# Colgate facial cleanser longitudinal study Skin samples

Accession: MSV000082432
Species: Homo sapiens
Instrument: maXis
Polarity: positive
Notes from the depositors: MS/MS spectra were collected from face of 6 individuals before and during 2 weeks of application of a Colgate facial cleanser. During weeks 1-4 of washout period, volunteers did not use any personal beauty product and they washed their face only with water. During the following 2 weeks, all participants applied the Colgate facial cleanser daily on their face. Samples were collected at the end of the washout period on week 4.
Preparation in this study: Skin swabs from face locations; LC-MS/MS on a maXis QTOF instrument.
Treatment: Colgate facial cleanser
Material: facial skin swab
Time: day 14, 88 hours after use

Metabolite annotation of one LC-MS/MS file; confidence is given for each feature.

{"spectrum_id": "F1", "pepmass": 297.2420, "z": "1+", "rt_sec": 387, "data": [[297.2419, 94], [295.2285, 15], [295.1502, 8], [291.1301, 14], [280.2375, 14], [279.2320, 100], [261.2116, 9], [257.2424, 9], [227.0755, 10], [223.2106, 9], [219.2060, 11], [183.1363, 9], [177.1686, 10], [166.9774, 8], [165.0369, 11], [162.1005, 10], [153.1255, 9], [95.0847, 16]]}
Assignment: The ion is C18H33O3+. Estimated probability 0.98.
Assigned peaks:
  95.0847: C7H11+
  183.1363: C11H19O2+
  279.2320: C18H31O2+ (H2O lost)
  297.2419: precursor

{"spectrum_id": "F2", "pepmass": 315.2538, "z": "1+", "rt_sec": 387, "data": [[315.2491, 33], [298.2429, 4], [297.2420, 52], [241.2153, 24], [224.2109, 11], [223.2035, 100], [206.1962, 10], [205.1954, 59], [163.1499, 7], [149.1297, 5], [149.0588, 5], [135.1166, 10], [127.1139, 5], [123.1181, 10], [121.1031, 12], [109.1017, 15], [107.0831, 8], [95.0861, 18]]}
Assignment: Ion C18H35O4+, likely [M+H]+ of C18H34O4; structure open. Estimated probability 0.94.
Assigned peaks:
  95.0861: C7H11+
  109.1017: C8H13+
  135.1166: C10H15+
  205.1954: C15H25+
  223.2035: C15H27O+ (C3H8O3 lost)
  241.2153: C15H29O2+ (C3H6O2 lost)
  297.2420: C18H33O3+ (H2O lost)
  315.2491: precursor

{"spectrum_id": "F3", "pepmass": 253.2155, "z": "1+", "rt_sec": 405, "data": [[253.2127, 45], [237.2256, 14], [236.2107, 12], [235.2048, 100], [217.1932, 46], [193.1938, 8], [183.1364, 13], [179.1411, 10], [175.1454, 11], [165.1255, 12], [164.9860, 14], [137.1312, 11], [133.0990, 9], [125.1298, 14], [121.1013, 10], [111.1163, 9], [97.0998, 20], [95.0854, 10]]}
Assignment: The ion is C16H29O2+. Estimated probability 0.99.
Assigned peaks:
  95.0854: C7H11+
  97.0998: C7H13+
  111.1163: C8H15+
  121.1013: C9H13+
  137.1312: C10H17+
  183.1364: C11H19O2+ (C5H10 lost)
  193.1938: C14H25+ (C2H4O2 lost)
  217.1932: C16H25+ (2 H2O lost)
  235.2048: C16H27O+ (H2O lost)
  253.2127: precursor

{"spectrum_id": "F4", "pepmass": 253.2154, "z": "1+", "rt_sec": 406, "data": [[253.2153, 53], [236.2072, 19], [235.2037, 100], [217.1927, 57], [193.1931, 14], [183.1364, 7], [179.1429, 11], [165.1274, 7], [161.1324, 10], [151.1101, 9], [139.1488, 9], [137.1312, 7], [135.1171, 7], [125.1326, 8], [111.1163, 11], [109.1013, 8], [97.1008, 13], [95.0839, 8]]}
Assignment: The ion is C16H29O2+. Estimated probability 0.99.
Assigned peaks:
  97.1008: C7H13+
  109.1013: C8H13+
  111.1163: C8H15+
  125.1326: C9H17+
  135.1171: C10H15+
  137.1312: C10H17+
  139.1488: C10H19+
  165.1274: C11H17O+ (C5H12O lost)
  179.1429: C12H19O+ (C4H10O lost)
  183.1364: C11H19O2+ (C5H10 lost)
  193.1931: C14H25+ (C2H4O2 lost)
  235.2037: C16H27O+ (H2O lost)
  253.2153: precursor

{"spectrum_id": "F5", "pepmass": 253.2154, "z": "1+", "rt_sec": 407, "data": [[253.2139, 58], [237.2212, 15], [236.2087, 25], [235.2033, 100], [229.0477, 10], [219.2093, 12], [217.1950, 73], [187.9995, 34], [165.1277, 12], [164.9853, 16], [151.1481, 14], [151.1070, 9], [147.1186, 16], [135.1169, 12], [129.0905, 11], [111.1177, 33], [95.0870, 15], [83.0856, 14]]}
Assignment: The ion is C16H29O2+. Estimated probability 0.99.
Assigned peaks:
  83.0856: C6H11+
  111.1177: C8H15+
  129.0905: C7H13O2+
  135.1169: C10H15+
  151.1481: C11H19+
  165.1277: C11H17O+ (C5H12O lost)
  217.1950: C16H25+ (2 H2O lost)
  235.2033: C16H27O+ (H2O lost)
  253.2139: precursor

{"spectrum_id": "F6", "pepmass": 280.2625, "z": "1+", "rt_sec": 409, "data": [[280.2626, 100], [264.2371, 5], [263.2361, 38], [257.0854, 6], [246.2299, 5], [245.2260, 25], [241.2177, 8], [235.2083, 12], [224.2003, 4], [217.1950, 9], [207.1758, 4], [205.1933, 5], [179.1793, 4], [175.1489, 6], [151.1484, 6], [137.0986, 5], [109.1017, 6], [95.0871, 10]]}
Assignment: The ion is C18H34NO+. Estimated probability 0.97.
Assigned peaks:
  109.1017: C8H13+
  151.1484: C11H19+
  179.1793: C13H23+
  205.1933: C15H25+ (C3H9NO lost)
  217.1950: C16H25+ (C2H9NO lost)
  224.2003: C14H26NO+ (C4H8 lost)
  245.2260: C18H29+ (H2O + NH3 lost)
  263.2361: C18H31O+ (NH3 lost)
  280.2626: precursor

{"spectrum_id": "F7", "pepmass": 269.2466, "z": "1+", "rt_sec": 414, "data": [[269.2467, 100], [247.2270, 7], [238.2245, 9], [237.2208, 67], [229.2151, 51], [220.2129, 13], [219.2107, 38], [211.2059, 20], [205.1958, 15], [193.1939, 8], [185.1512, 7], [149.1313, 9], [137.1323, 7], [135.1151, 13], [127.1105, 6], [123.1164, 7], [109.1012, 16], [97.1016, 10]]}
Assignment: The ion is C17H33O2+. Class: Fatty Acyls. Estimated probability 1.00.
Assigned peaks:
  97.1016: C7H13+
  109.1012: C8H13+
  123.1164: C9H15+
  127.1105: C8H15O+
  137.1323: C10H17+
  193.1939: C14H25+ (C3H8O2 lost)
  205.1958: C15H25+ (C2H8O2 lost)
  211.2059: C14H27O+ (C3H6O lost)
  219.2107: C16H27+ (CH6O2 lost)
  229.2151: C14H29O2+ (C3H4 lost)
  237.2208: C16H29O+ (CH4O lost)
  269.2467: precursor

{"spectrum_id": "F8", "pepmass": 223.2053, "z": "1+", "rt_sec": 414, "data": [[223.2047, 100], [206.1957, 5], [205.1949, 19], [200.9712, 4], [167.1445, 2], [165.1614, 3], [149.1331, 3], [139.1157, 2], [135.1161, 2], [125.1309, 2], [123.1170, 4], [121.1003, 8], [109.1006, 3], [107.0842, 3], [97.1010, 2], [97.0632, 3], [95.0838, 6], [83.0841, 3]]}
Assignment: Ion C15H27O+, likely [M+H]+ of C15H26O; structure open. Estimated probability 0.91.
Assigned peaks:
  83.0841: C6H11+
  97.1010: C7H13+
  107.0842: C8H11+
  109.1006: C8H13+
  121.1003: C9H13+
  123.1170: C9H15+
  125.1309: C9H17+ (C6H10O lost)
  135.1161: C10H15+ (C5H12O lost)
  149.1331: C11H17+ (C4H10O lost)
  205.1949: C15H25+ (H2O lost)
  223.2047: precursor

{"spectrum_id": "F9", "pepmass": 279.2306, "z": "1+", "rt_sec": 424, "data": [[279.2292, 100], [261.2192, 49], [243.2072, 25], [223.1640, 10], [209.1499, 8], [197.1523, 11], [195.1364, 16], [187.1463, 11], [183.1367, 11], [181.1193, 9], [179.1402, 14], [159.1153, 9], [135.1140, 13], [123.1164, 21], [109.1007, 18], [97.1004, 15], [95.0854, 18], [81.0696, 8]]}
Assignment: The ion is C18H31O2+. Estimated probability 1.00.
Assigned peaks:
  81.0696: C6H9+
  95.0854: C7H11+
  97.1004: C7H13+
  109.1007: C8H13+
  123.1164: C9H15+
  183.1367: C11H19O2+ (C7H12 lost)
  195.1364: C12H19O2+ (C6H12 lost)
  197.1523: C12H21O2+ (C6H10 lost)
  261.2192: C18H29O+ (H2O lost)
  279.2292: precursor

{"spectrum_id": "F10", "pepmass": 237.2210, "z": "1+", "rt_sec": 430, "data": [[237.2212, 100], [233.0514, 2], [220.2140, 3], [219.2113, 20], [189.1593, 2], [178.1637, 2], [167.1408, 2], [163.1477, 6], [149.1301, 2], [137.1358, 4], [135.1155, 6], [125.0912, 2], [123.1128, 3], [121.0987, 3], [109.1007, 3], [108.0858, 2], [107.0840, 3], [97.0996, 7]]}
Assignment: The ion is C16H29O+. Possibly formed in the source. Estimated probability 1.00.
Assigned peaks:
  109.1007: C8H13+
  135.1155: C10H15+
  163.1477: C12H19+ (C4H10O lost)
  219.2113: C16H27+ (H2O lost)
  237.2212: precursor

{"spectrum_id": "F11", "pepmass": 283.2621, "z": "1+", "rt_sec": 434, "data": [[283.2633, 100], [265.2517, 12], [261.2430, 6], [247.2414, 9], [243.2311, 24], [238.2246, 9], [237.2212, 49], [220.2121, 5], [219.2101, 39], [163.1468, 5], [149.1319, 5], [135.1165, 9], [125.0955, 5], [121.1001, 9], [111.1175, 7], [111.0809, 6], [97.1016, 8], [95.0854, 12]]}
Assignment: The ion is C18H35O2+. Estimated probability 1.00.
Assigned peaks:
  95.0854: C7H11+
  97.1016: C7H13+
  111.0809: C7H11O+
  111.1175: C8H15+
  121.1001: C9H13+
  125.0955: C8H13O+
  135.1165: C10H15+
  149.1319: C11H17+
  219.2101: C16H27+ (C2H8O2 lost)
  237.2212: C16H29O+ (C2H6O lost)
  243.2311: C15H31O2+ (C3H4 lost)
  247.2414: C18H31+ (2 H2O lost)
  265.2517: C18H33O+ (H2O lost)
  283.2633: precursor

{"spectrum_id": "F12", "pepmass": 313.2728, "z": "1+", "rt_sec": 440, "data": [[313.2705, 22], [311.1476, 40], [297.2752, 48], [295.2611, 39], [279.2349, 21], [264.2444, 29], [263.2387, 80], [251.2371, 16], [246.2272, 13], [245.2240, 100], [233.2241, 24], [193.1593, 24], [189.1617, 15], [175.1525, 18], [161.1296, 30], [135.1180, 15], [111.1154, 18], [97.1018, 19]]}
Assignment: The ion is C19H37O3+. Estimated probability 0.99.
Assigned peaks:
  97.1018: C7H13+
  111.1154: C8H15+
  233.2241: C17H29+ (C2H8O3 lost)
  245.2240: C18H29+ (CH8O3 lost)
  251.2371: C17H31O+ (C2H6O2 lost)
  263.2387: C18H31O+ (CH6O2 lost)
  295.2611: C19H35O2+ (H2O lost)
  313.2705: precursor

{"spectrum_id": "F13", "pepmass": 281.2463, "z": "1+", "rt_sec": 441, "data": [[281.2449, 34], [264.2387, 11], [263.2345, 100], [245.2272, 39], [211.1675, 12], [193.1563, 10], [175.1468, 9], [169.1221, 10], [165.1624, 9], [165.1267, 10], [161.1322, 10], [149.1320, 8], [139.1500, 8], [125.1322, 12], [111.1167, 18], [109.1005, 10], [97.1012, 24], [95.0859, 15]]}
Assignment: The ion is C18H33O2+. Class: Fatty Acyls. Estimated probability 1.00.
Assigned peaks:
  95.0859: C7H11+
  97.1012: C7H13+
  109.1005: C8H13+
  111.1167: C8H15+
  125.1322: C9H17+
  149.1320: C11H17+
  165.1267: C11H17O+
  165.1624: C12H21+
  169.1221: C10H17O2+
  211.1675: C13H23O2+ (C5H10 lost)
  245.2272: C18H29+ (2 H2O lost)
  263.2345: C18H31O+ (H2O lost)
  281.2449: precursor

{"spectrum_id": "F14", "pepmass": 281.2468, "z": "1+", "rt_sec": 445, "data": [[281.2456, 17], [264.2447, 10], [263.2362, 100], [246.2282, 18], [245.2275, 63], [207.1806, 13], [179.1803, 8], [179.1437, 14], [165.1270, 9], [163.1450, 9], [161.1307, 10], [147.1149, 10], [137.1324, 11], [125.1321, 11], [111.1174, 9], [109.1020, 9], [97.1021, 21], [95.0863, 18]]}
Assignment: The ion is C18H33O2+. Class: Fatty Acyls. Estimated probability 1.00.
Assigned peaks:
  95.0863: C7H11+
  97.1021: C7H13+
  109.1020: C8H13+
  111.1174: C8H15+
  125.1321: C9H17+
  137.1324: C10H17+
  165.1270: C11H17O+
  179.1437: C12H19O+
  179.1803: C13H23+
  245.2275: C18H29+ (2 H2O lost)
  263.2362: C18H31O+ (H2O lost)
  281.2456: precursor

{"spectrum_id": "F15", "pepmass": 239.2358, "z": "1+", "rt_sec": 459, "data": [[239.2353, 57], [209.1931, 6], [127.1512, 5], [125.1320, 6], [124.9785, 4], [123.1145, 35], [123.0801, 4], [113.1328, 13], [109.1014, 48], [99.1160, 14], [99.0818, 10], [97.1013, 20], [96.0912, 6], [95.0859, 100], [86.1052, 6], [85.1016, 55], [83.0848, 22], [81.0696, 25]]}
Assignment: The ion is C16H31O+. Class: Fatty Acyls. Estimated probability 1.00.
Assigned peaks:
  81.0696: C6H9+
  83.0848: C6H11+
  85.1016: C6H13+
  95.0859: C7H11+
  97.1013: C7H13+
  99.1160: C7H15+
  109.1014: C8H13+
  113.1328: C8H17+
  125.1320: C9H17+
  239.2353: precursor

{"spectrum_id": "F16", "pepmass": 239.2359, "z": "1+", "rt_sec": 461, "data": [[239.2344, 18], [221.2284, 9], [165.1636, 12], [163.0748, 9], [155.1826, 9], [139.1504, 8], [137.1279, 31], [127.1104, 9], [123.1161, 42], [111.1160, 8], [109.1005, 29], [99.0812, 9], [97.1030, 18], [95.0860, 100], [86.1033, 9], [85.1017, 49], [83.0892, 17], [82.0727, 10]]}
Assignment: The ion is C16H31O+. Class: Fatty Acyls. Estimated probability 1.00.
Assigned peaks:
  85.1017: C6H13+
  95.0860: C7H11+
  99.0812: C6H11O+
  109.1005: C8H13+
  111.1160: C8H15+
  123.1161: C9H15+
  127.1104: C8H15O+
  165.1636: C12H21+ (C4H10O lost)
  239.2344: precursor

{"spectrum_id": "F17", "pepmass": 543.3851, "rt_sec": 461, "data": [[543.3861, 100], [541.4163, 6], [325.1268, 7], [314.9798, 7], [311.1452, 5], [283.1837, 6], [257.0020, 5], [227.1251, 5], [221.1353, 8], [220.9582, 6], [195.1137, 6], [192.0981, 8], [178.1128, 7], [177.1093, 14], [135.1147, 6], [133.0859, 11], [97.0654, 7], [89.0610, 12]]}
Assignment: Unknown.

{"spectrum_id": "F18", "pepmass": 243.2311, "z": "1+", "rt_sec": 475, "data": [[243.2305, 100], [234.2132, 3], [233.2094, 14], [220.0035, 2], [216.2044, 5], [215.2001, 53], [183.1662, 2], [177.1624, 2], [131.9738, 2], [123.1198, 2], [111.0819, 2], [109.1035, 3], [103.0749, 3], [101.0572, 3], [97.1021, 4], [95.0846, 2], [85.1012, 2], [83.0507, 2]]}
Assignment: Ion C15H31O2+, likely [M+H]+ of C15H30O2; structure open. Class: Fatty Acyls. Estimated probability 0.95.
Assigned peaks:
  97.1021: C7H13+
  103.0749: C5H11O2+
  215.2001: C13H27O2+ (C2H4 lost)
  243.2305: precursor
Structure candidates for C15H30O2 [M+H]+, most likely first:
  Ethyl tridecanoate, CCCCCCCCCCCCC(=O)OCC (36%)
  none of these (64%)

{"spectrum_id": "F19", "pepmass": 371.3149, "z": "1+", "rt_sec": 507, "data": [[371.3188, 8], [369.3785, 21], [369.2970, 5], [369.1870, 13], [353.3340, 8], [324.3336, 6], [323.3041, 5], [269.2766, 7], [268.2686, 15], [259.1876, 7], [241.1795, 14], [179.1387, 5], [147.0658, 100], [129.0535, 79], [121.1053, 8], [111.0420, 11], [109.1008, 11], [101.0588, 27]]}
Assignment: The ion is C22H43O4+. Estimated probability 0.99.
Assigned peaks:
  101.0588: C5H9O2+
  109.1008: C8H13+
  129.0535: C6H9O3+
  147.0658: C6H11O4+
  241.1795: C14H25O3+
  371.3188: precursor
